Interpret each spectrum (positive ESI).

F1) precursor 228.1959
(55.055, 0.19) <C4H7+>, (67.055, 0.28) <C5H7+>, (69.070, 0.22) <C5H9+>, (81.070, 0.46) <C6H9+>, (83.086, 0.44) <C6H11+>, (95.086, 1.00) <C7H11+>, (97.101, 0.29) <C7H13+>, (109.101, 0.63) <C8H13+>, (111.081, 0.15) <C7H11O+>, (119.086, 0.18) <C9H11+>, (133.101, 0.22) <C10H13+ (C3H13NO2 lost)>, (175.148, 0.65) <C13H19+ (2 H2O + NH3 lost)>, (193.159, 0.30) <C13H21O+ (H2O + NH3 lost)>, (228.196, 0.13) <C13H26NO2+ (precursor)>
Result: Ion formula C13H26NO2+; adduct and structure open. Class: Fatty Acyls. tR 4.0 min.

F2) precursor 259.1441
(62.982, 0.02), (81.070, 0.02) <C6H9+>, (94.065, 0.02), (95.086, 0.03) <C7H11+>, (122.060, 0.09) <C7H8NO+>, (189.103, 0.08) <C11H13N2O+ (C4H6O lost)>, (203.154, 0.03) <C13H19N2+ (C2O2 lost)>, (214.123, 0.05) <C14H16NO+ (CH3NO lost)>, (216.126, 0.03), (216.138, 0.07) <C14H18NO+ (HNCO lost)>, (231.149, 0.54) <C14H19N2O+ (CO lost)>, (232.153, 0.10), (242.117, 0.03) <C15H16NO2+ (NH3 lost)>, (259.144, 1.00) <C15H19N2O2+ (precursor)>
Result: Ion formula C15H19N2O2+; adduct and structure open. tR 4.0 min.

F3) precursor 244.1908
(81.070, 0.24) <C6H9+>, (83.086, 0.22) <C6H11+>, (95.086, 0.18) <C7H11+>, (97.101, 0.13) <C7H13+>, (107.967, 0.13), (121.101, 0.17) <C9H13+>, (123.081, 0.12) <C8H11O+>, (135.117, 0.14) <C10H15+>, (163.148, 0.18) <C12H19+ (CH7NO3 lost)>, (180.175, 0.33) <C12H22N+ (CH2O2 + H2O lost)>, (198.149, 0.13) <C11H20NO2+ (C2H6O lost)>, (208.170, 0.21) <C13H22NO+ (2 H2O lost)>, (226.180, 1.00) <C13H24NO2+ (H2O lost)>, (227.183, 0.17)
Result: Likely formula C13H25NO3 ([M+H]+, ion C13H26NO3+). Class: Fatty Acyls. tR 4.2 min.
Structure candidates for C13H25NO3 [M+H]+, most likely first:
  13-amino-13-oxotridecanoic acid, NC(=O)CCCCCCCCCCCC(=O)O (in silico), p=21%
  other, p=79%

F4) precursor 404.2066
(69.034, 0.16) <C4H5O+>, (83.049, 0.09) <C5H7O+>, (93.070, 0.10) <C7H9+>, (95.049, 0.07) <C6H7O+>, (105.070, 1.00) <C8H9+>, (106.073, 0.12), (111.044, 0.07) <C6H7O2+>, (113.060, 0.07) <C6H9O2+>, (119.049, 0.64) <C8H7O+>, (120.053, 0.11), (121.065, 0.37) <C8H9O+>, (122.068, 0.05), (129.055, 0.07) <C6H9O3+>, (147.065, 0.06) <C6H11O4+>
Result: Likely formula C22H26O6 ([M+NH4]+, ion C22H30NO6+). tR 4.3 min.
Structure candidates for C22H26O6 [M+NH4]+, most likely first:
  Cc1ccc(C2OC3COC(c4ccc(C)cc4)OC3C(C(O)CO)O2)cc1, p=38%
  Cc1ccc(C2OCC(C(O)C(O)C3COC(c4ccc(C)cc4)O3)O2)cc1, p=7%
  Cc1ccccc1C1OC2COC(c3ccccc3C)OC2C(C(O)CO)O1, p=4%
  Cc1ccc(C2OCC(C3OC(c4ccc(C)cc4)OC3C(O)CO)O2)cc1, p=4%
  Cc1cccc(C2OC3COC(c4cccc(C)c4)OC3C(C(O)CO)O2)c1, p=3%
  other, p=44%

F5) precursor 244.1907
(81.070, 0.20) <C6H9+>, (83.086, 0.13) <C6H11+>, (90.977, 0.14), (95.085, 0.14) <C7H11+>, (107.086, 0.09) <C8H11+>, (107.967, 0.17), (121.101, 0.15) <C9H13+>, (163.148, 0.14) <C12H19+ (CH7NO3 lost)>, (169.086, 0.09), (180.175, 0.27) <C12H22N+ (CH2O2 + H2O lost)>, (181.178, 0.10), (208.170, 0.12) <C13H22NO+ (2 H2O lost)>, (226.180, 1.00) <C13H24NO2+ (H2O lost)>, (227.184, 0.16)
Result: Likely formula C13H25NO3 ([M+H]+, ion C13H26NO3+). Class: Fatty Acyls. tR 4.4 min.
Structure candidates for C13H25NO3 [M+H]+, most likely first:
  13-amino-13-oxotridecanoic acid, NC(=O)CCCCCCCCCCCC(=O)O (in silico), p=13%
  N-Undecanoylglycine, CCCCCCCCCCC(=O)NCC(=O)O, p=5%
  other, p=82%

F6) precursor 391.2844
(107.086, 0.21) <C8H11+>, (121.101, 0.21) <C9H13+>, (147.117, 0.33) <C11H15+>, (149.023, 0.66), (161.132, 0.38) <C12H17+>, (201.164, 0.21) <C15H21+>, (215.179, 0.38) <C16H23+>, (309.258, 0.62) <C23H33+ (CH6O4 lost)>, (327.268, 0.75) <C23H35O+ (CH2O2 + H2O lost)>, (328.271, 0.23), (337.253, 0.41) <C24H33O+ (3 H2O lost)>, (355.263, 1.00) <C24H35O2+ (2 H2O lost)>, (356.266, 0.33), (373.274, 0.55) <C24H37O3+ (H2O lost)>
Result: C24H38O4, seen as [M+H]+. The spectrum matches 12-Ketolithocholic acid, CC(CCC(=O)O)C1CCC2C3CCC4CC(O)CCC4(C)C3CC(=O)C12C (MSI level 2). Stereochemistry is not determined. Compound class: Lipids and lipid-like molecules > Steroids and steroid derivatives. tR 4.5 min.

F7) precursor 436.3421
(81.070, 0.42) <C6H9+>, (91.889, 0.41), (95.085, 0.43) <C7H11+>, (97.065, 0.38) <C6H9O+>, (99.044, 0.29) <C5H7O2+>, (107.086, 0.25) <C8H11+>, (121.101, 0.26) <C9H13+>, (135.044, 0.37) <C8H7O2+>, (269.901, 0.21), (339.268, 0.25) <C24H35O+ (C2H11NO3 lost)>, (356.295, 1.00) <C24H38NO+ (C2H8O3 lost)>, (365.320, 0.63), (383.330, 0.21), (412.746, 0.23)
Result: Ion formula C26H46NO4+; adduct and structure open. tR 4.5 min.

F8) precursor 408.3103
(114.092, 0.39), (131.118, 0.20), (147.117, 0.27) <C11H15+>, (161.132, 0.25) <C12H17+>, (215.179, 0.20) <C16H23+>, (309.258, 0.48) <C23H33+ (CH9NO4 lost)>, (327.268, 0.60) <C23H35O+ (CH7NO3 lost)>, (328.272, 0.17), (337.253, 0.27) <C24H33O+ (H9NO3 lost)>, (355.263, 0.89) <C24H35O2+ (2 H2O + NH3 lost)>, (356.267, 0.24), (373.274, 1.00) <C24H37O3+ (H2O + NH3 lost)>, (374.277, 0.28), (391.284, 0.31) <C24H39O4+ (NH3 lost)>
Result: Ion formula C24H42NO4+; adduct and structure open. Class: Steroids and steroid derivatives. tR 4.5 min.

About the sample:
Organism or sample type: Homo sapiens
Mass spectrometer: Q Exactive
Sample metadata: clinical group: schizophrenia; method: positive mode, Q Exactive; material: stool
Data set: Schizophrenia and aging study
Keywords: Metabolomics, Stool, LC/MS
MassIVE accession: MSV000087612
